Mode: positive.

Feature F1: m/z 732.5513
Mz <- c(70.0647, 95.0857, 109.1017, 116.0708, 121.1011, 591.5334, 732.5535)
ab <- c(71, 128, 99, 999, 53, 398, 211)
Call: Main product ions: 591.5334 C38H71O4+, 116.0708 C5H10NO2+, 109.1017 C8H13+, 95.0857 C7H11+. Fragments are those of a phosphatidylethanolamine. Mass fits PE 35:1, C40H78NO8P, as [M+H]+. Eluted at 20.8 min.

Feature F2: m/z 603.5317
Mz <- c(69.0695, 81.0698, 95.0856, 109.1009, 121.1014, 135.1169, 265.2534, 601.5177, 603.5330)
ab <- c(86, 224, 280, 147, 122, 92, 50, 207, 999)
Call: Peaks explained: 121.1014 C9H13+, 109.1009 C8H13+, 95.0856 C7H11+, 81.0698 C6H9+. Tentative composition C39H71O4+. Eluted at 21.6 min.

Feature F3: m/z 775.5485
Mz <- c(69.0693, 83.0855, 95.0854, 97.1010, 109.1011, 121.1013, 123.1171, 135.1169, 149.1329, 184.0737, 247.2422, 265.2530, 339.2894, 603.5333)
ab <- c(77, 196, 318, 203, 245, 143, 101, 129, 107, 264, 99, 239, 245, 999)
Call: Assigned ions: 603.5333 C39H71O4+, 339.2894 C21H39O3+, 265.2530 C18H33O+, 109.1011 C8H13+, 97.1010 C7H13+, 95.0854 C7H11+. Tentative composition C42H80O10P+. Eluted at 22.1 min.

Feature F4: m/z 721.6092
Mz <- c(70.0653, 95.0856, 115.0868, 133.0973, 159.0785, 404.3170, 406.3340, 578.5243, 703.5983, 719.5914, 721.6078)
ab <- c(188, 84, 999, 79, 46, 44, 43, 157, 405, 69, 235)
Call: Main product ions: 703.5983 C43H79N2O5+, 115.0868 C5H11N2O+, 95.0856 C7H11+, 70.0653 C4H8N+. Likely formula C43H80N2O6 ([M+H]+, ion C43H81N2O6+). Eluted at 22.3 min.

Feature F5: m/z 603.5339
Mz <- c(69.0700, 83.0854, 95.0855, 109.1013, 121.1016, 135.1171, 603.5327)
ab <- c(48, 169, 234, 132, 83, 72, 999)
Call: Assigned ions: 121.1016 C9H13+, 109.1013 C8H13+, 95.0855 C7H11+, 83.0854 C6H11+. Tentative composition C39H71O4+. Eluted at 22.3 min.

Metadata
Organism: Thalassobius
Instrument: impact II
Extract: Wet
Strain: Cn-5-15
Medium: agar
Title: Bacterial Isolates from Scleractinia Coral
